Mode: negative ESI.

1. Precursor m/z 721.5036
152.995:4 <C3H6O5P->, 255.232:100 <C16H31O2->, 256.238:12, 257.238:2, 465.259:1, 466.264:2, 483.267:3, 548.087:1, 567.392:4, 721.506:40 <C38H74O10P- precursor>
-> Fragments are those of a phosphatidylglycerol (or its isomer BMP). Mass fits PG 16:0_16:0, C38H75O10P, as [M-H]-. RT 238 s. Collision energy 20.

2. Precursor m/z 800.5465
168.040:5, 255.232:34 <C16H31O2->, 256.231:7, 277.218:100 <C18H29O2->, 278.222:14, 480.302:13, 740.525:62 <C41H75NO8P- (C2H4O2 lost)>, 741.519:35, 742.532:7, 800.544:8 <C43H79NO10P- precursor>
-> Lipid: PC 16:0_18:3 (C42H78NO8P, [M+HCOO]-). RT 238 s. Collision energy 20.

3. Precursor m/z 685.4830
110.984:1, 255.231:30 <C16H31O2->, 256.235:2, 257.252:1, 279.188:1, 279.232:100 <C18H31O2->, 280.209:1, 280.242:19, 282.218:2, 685.483:17 <C38H70O8P- precursor>
-> Likely formula C38H71O8P ([M-H]-, ion C38H70O8P-). Likely class: Glycerophospholipids. (p = 0.99). RT 245 s. Collision energy 20.
Possible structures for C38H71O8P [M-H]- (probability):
13% CCCCCC=CCC=CCCCCCCCC(=O)OCC(COP(=O)(O)OC)OC(=O)CCCCCCCCCCCCCCC (in silico)
11% CCCCCCC=CCCCCCCCC(=O)OCC(COP(=O)(O)OC)OC(=O)CCCCCCCC=CCCCCCCCC
4% CCCCCCCC=CCCCCCCCC(=O)OCC(COP(=O)(O)OC)OC(=O)CCCCCCCC=CCCCCCCC
72% something else

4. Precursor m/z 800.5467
253.222:5, 255.232:60 <C16H31O2->, 256.243:22, 277.164:6 <C13H25O6->, 277.219:100 <C18H29O2->, 278.223:33, 305.246:5 <C20H33O2->, 502.286:6, 740.526:83 <C41H75NO8P- (C2H4O2 lost)>, 741.517:23
-> Fragments are those of a phosphatidylcholine. Mass fits PC 16:0_18:3, C42H78NO8P, as [M+HCOO]-. RT 243 s. Collision energy 20.

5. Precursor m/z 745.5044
171.014:18, 255.231:100 <C16H31O2->, 256.236:12, 279.239:13, 281.250:48 <C18H33O2->, 282.253:8, 417.239:9 <C21H38O6P->, 509.250:15 <C23H42O10P->, 509.294:48, 745.503:20 <C40H74O10P- precursor>
-> Likely formula C40H75O10P ([M-H]-, ion C40H74O10P-). Likely class: Glycerophospholipids. (p = 0.94). RT 238 s. Collision energy 20.

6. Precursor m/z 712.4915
140.015:3, 255.234:49 <C16H31O2->, 256.232:9, 277.218:100 <C18H29O2->, 278.221:18, 279.229:5, 452.285:4, 453.304:2, 712.495:30 <C39H71NO8P- precursor>
-> Likely formula C39H72NO8P ([M-H]-, ion C39H71NO8P-). Likely class: Glycerophospholipids. (p = 1.00). RT 239 s. Collision energy 20.

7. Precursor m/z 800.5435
255.234:51 <C16H31O2->, 256.241:9, 277.216:100 <C18H29O2->, 277.319:7, 278.225:20, 279.229:6, 480.317:6, 740.528:89, 741.536:34, 742.539:5
-> phosphatidylcholine; PC 16:0_18:3; C42H78NO8P; [M+HCOO]-. RT 239 s. Collision energy 20.

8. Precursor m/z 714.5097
140.012:3, 196.037:2, 255.233:32 <C16H31O2->, 256.239:5, 279.233:100 <C18H31O2->, 280.237:19, 281.237:2, 452.294:2, 714.508:19 <C39H73NO8P- precursor>
-> phosphatidylethanolamine; PE 16:0_18:2; C39H74NO8P; [M-H]-. RT 254 s. Collision energy 20.

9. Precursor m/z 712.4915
140.017:3, 196.037:5 <C5H11NO5P->, 255.234:39 <C16H31O2->, 256.237:7, 277.216:100 <C18H29O2->, 278.219:18, 279.224:8, 452.272:2, 456.261:2, 712.488:29 <C39H71NO8P- precursor>
-> PE 16:0_18:3, C39H72NO8P, [M-H]-; phosphatidylethanolamine by its class-specific fragments. RT 240 s. Collision energy 20.

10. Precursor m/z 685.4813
110.986:2, 167.003:2, 255.232:42 <C16H31O2->, 256.234:7, 279.233:100 <C18H31O2->, 280.236:19, 281.232:4, 298.824:1, 423.254:4, 685.483:19 <C38H70O8P- precursor>
-> Likely formula C38H71O8P ([M-H]-, ion C38H70O8P-). Likely class: Glycerophospholipids. (p = 1.00). RT 240 s. Collision energy 20.
Possible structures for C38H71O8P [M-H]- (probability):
13% CCCCCC=CCC=CCCCCCCCC(=O)OCC(COP(=O)(O)OC)OC(=O)CCCCCCCCCCCCCCC (in silico)
11% CCCCCCC=CCCCCCCCC(=O)OCC(COP(=O)(O)OC)OC(=O)CCCCCCCC=CCCCCCCCC
4% CCCCCCCC=CCCCCCCCC(=O)OCC(COP(=O)(O)OC)OC(=O)CCCCCCCC=CCCCCCCC
72% something else

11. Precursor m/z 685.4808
110.986:3, 185.026:3, 255.234:47 <C16H31O2->, 256.235:4, 279.231:100 <C18H31O2->, 280.237:23, 281.241:2, 423.253:5 <C20H40O7P->, 685.488:28 <C38H70O8P- precursor>
-> Likely formula C38H71O8P ([M-H]-, ion C38H70O8P-). Likely class: Glycerophospholipids. (p = 1.00). RT 243 s. Collision energy 20.
Possible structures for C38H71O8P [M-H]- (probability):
13% CCCCCC=CCC=CCCCCCCCC(=O)OCC(COP(=O)(O)OC)OC(=O)CCCCCCCCCCCCCCC (in silico)
11% CCCCCCC=CCCCCCCCC(=O)OCC(COP(=O)(O)OC)OC(=O)CCCCCCCC=CCCCCCCCC
4% CCCCCCCC=CCCCCCCCC(=O)OCC(COP(=O)(O)OC)OC(=O)CCCCCCCC=CCCCCCCC
72% something else

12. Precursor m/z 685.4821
110.982:2, 255.231:47 <C16H31O2->, 256.236:11, 279.235:100 <C18H31O2->, 280.236:27, 280.293:2, 281.238:2, 423.248:3, 423.467:2, 685.482:14 <C38H70O8P- precursor>
-> Likely formula C38H71O8P ([M-H]-, ion C38H70O8P-). Likely class: Glycerophospholipids. (p = 0.99). RT 242 s. Collision energy 20.
Possible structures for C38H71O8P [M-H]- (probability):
13% CCCCCC=CCC=CCCCCCCCC(=O)OCC(COP(=O)(O)OC)OC(=O)CCCCCCCCCCCCCCC (in silico)
11% CCCCCCC=CCCCCCCCC(=O)OCC(COP(=O)(O)OC)OC(=O)CCCCCCCC=CCCCCCCCC
4% CCCCCCCC=CCCCCCCCC(=O)OCC(COP(=O)(O)OC)OC(=O)CCCCCCCC=CCCCCCCC
72% something else

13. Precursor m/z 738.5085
140.014:2, 255.231:4, 277.220:13, 278.221:2, 279.232:100 <C18H31O2->, 280.240:25, 280.305:2, 281.236:3, 476.271:3, 738.511:25 <C41H73NO8P- precursor>
-> Likely formula C41H74NO8P ([M-H]-, ion C41H73NO8P-). Likely class: Glycerophospholipids. (p = 1.00). RT 242 s. Collision energy 20.

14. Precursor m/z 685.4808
167.007:5, 255.233:53 <C16H31O2->, 256.228:4, 256.241:9, 279.233:100 <C18H31O2->, 280.236:23, 281.246:5 <C18H33O2->, 423.249:5 <C20H40O7P->, 423.358:10 <C23H52O4P->, 685.491:20
-> Likely formula C38H71O8P ([M-H]-, ion C38H70O8P-). Likely class: Glycerophospholipids. (p = 0.99). RT 244 s. Collision energy 20.
Possible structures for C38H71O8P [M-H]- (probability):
13% CCCCCC=CCC=CCCCCCCCC(=O)OCC(COP(=O)(O)OC)OC(=O)CCCCCCCCCCCCCCC (in silico)
11% CCCCCCC=CCCCCCCCC(=O)OCC(COP(=O)(O)OC)OC(=O)CCCCCCCC=CCCCCCCCC
4% CCCCCCCC=CCCCCCCCC(=O)OCC(COP(=O)(O)OC)OC(=O)CCCCCCCC=CCCCCCCC
72% something else

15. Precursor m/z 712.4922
140.013:2, 255.233:42 <C16H31O2->, 256.236:7, 277.216:100 <C18H29O2->, 277.306:2, 278.220:22, 280.257:3, 452.277:4 <C21H43NO7P->, 534.505:2, 712.497:23 <C39H71NO8P- precursor>
-> Fragments are those of a phosphatidylethanolamine. Mass fits PE 16:0_18:3, C39H72NO8P, as [M-H]-. Double-bond positions are not determined. RT 238 s. Collision energy 20.

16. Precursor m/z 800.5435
255.232:48 <C16H31O2->, 256.212:8, 256.236:8, 277.217:100 <C18H29O2->, 278.221:13, 393.291:12, 727.620:10, 740.492:24 <C40H71NO9P- (C3H8O lost)>, 740.532:56, 741.517:37
-> Likely formula C42H78NO8P ([M+HCOO]-, ion C43H79NO10P-). Likely class: Glycerophospholipids. (p = 0.97). RT 240 s. Collision energy 20.

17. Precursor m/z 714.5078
140.012:4, 196.039:2, 255.233:36 <C16H31O2->, 256.237:5, 279.232:100 <C18H31O2->, 280.236:22, 281.236:2, 281.251:1, 452.281:4, 714.507:29 <C39H73NO8P- precursor>
-> phosphatidylethanolamine; PE 16:0_18:2; C39H74NO8P; [M-H]-. RT 251 s. Collision energy 20.

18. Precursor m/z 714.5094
140.012:1, 196.040:1, 255.233:40 <C16H31O2->, 256.239:6, 279.234:100 <C18H31O2->, 280.235:21, 281.244:3, 452.277:5 <C21H43NO7P->, 453.289:1, 714.513:19 <C39H73NO8P- precursor>
-> Fragments are those of a phosphatidylethanolamine. Mass fits PE 16:0_18:2, C39H74NO8P, as [M-H]-. RT 253 s. Collision energy 20.

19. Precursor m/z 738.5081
255.230:5, 275.019:2, 277.213:19, 278.216:2, 279.232:100 <C18H31O2->, 280.237:17, 281.248:3, 476.279:4 <C23H43NO7P->, 477.271:2, 738.505:21 <C41H73NO8P- precursor>
-> phosphatidylethanolamine; PE 18:2_18:2; C41H74NO8P; [M-H]-. RT 243 s. Collision energy 20.

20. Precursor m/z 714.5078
140.010:3, 196.037:3, 255.232:38 <C16H31O2->, 256.238:4, 279.233:100 <C18H31O2->, 280.238:20, 281.245:1, 452.277:4, 714.508:24 <C39H73NO8P- precursor>
-> [M-H]- of PE 16:0_18:2, C39H74NO8P (rule-based lipid annotation). RT 250 s. Collision energy 20.

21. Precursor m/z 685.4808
110.983:4, 253.213:4, 255.234:22 <C16H31O2->, 256.241:4, 279.233:100 <C18H31O2->, 279.316:3, 280.243:12, 281.240:6, 423.256:3, 685.484:14 <C38H70O8P- precursor>
-> Likely formula C38H71O8P ([M-H]-, ion C38H70O8P-). Likely class: Glycerophospholipids. (p = 0.98). RT 247 s. Collision energy 20.
Possible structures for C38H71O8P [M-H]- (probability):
13% CCCCCC=CCC=CCCCCCCCC(=O)OCC(COP(=O)(O)OC)OC(=O)CCCCCCCCCCCCCCC (in silico)
11% CCCCCCC=CCCCCCCCC(=O)OCC(COP(=O)(O)OC)OC(=O)CCCCCCCC=CCCCCCCCC
4% CCCCCCCC=CCCCCCCCC(=O)OCC(COP(=O)(O)OC)OC(=O)CCCCCCCC=CCCCCCCC
72% something else

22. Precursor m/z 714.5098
140.011:3, 140.018:1, 196.040:3, 255.232:34 <C16H31O2->, 256.236:7, 279.233:100 <C18H31O2->, 280.235:22, 281.237:2, 452.279:3, 714.508:20 <C39H73NO8P- precursor>
-> [M-H]- of PE 16:0_18:2, C39H74NO8P (rule-based lipid annotation). Double-bond positions are not determined. RT 251 s. Collision energy 20.

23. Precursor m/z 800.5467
253.224:6, 255.234:73 <C16H31O2->, 277.218:100 <C18H29O2->, 278.226:17, 480.306:8 <C23H47NO7P->, 481.318:7 <C27H45O7->, 740.523:66 <C41H75NO8P- (C2H4O2 lost)>, 741.525:52, 742.509:4, 742.552:5
-> PC 16:0_18:3, C42H78NO8P, [M+HCOO]-; phosphatidylcholine by its class-specific fragments. Double-bond positions are not determined. RT 242 s. Collision energy 20.

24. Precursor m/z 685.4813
167.015:3, 255.234:35 <C16H31O2->, 256.239:6, 279.234:100 <C18H31O2->, 280.237:17, 281.237:1, 423.252:2, 685.483:15 <C38H70O8P- precursor>
-> Likely formula C38H71O8P ([M-H]-, ion C38H70O8P-). Likely class: Glycerophospholipids. (p = 1.00). RT 239 s. Collision energy 20.
Possible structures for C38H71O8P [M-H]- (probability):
13% CCCCCC=CCC=CCCCCCCCC(=O)OCC(COP(=O)(O)OC)OC(=O)CCCCCCCCCCCCCCC (in silico)
11% CCCCCCC=CCCCCCCCC(=O)OCC(COP(=O)(O)OC)OC(=O)CCCCCCCC=CCCCCCCCC
4% CCCCCCCC=CCCCCCCCC(=O)OCC(COP(=O)(O)OC)OC(=O)CCCCCCCC=CCCCCCCC
72% something else

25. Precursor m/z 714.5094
140.011:3, 196.038:1, 255.232:39 <C16H31O2->, 256.237:7, 279.233:100 <C18H31O2->, 279.320:1, 280.237:27, 281.242:2, 452.276:4 <C21H43NO7P->, 714.509:25 <C39H73NO8P- precursor>
-> phosphatidylethanolamine; PE 16:0_18:2; C39H74NO8P; [M-H]-. RT 253 s. Collision energy 20.

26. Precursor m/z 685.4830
167.001:5, 253.209:5, 255.234:42 <C16H31O2->, 256.231:12, 279.233:100 <C18H31O2->, 279.315:5, 280.236:36, 281.236:3, 423.255:4, 685.481:13 <C38H70O8P- precursor>
-> Likely formula C38H71O8P ([M-H]-, ion C38H70O8P-). Likely class: Glycerophospholipids. (p = 0.98). RT 245 s. Collision energy 20.
Possible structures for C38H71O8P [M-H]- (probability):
13% CCCCCC=CCC=CCCCCCCCC(=O)OCC(COP(=O)(O)OC)OC(=O)CCCCCCCCCCCCCCC (in silico)
11% CCCCCCC=CCCCCCCCC(=O)OCC(COP(=O)(O)OC)OC(=O)CCCCCCCC=CCCCCCCCC
4% CCCCCCCC=CCCCCCCCC(=O)OCC(COP(=O)(O)OC)OC(=O)CCCCCCCC=CCCCCCCC
72% something else

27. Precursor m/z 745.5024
152.995:6 <C3H6O5P->, 154.001:7, 253.218:7 <C16H29O2->, 255.232:10 <C16H31O2->, 281.248:100 <C18H33O2->, 282.255:16, 509.255:11 <C23H42O10P->, 509.291:46 <C24H46O9P->, 510.304:15, 745.506:47 <C40H74O10P- precursor>
-> Lipid: PG 16:1_18:1 (C40H75O10P, [M-H]-). RT 236 s. Collision energy 20.

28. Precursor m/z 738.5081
140.016:3, 196.037:2, 255.238:9, 277.216:29 <C18H29O2->, 278.211:2, 279.234:100 <C18H31O2->, 280.239:29, 281.250:7 <C18H33O2->, 281.322:4, 738.501:22 <C41H73NO8P- precursor>
-> Level 3: PE 18:2_18:2 | C41H74NO8P | [M-H]-. RT 244 s. Collision energy 20.

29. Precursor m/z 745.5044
152.995:25 <C3H6O5P->, 227.039:5, 253.216:13 <C16H29O2->, 255.235:41 <C16H31O2->, 279.242:19, 281.252:100, 282.254:10, 509.284:78 <C24H46O9P->, 537.516:6, 745.500:69 <C40H74O10P- precursor>
-> phosphatidylglycerol (or its isomer BMP); PG 16:1_18:1; C40H75O10P; [M-H]-. RT 237 s. Collision energy 20.

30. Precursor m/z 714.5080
140.011:4 <C2H7NO4P->, 196.041:3, 253.216:1, 255.233:32 <C16H31O2->, 256.237:9, 279.234:100 <C18H31O2->, 280.235:18, 281.242:3, 452.275:6 <C21H43NO7P->, 714.507:27 <C39H73NO8P- precursor>
-> [M-H]- of PE 16:0_18:2, C39H74NO8P (rule-based lipid annotation). RT 250 s. Collision energy 20.

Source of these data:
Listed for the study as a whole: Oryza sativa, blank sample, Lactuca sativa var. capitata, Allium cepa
Mass spectrometer: Waters Xevo G2 Q-Tof
Sample metadata: growth med: soil (promix and vermiculite); tissue: leaf, stem; organism: Lactuca sativa var. crispa
Title: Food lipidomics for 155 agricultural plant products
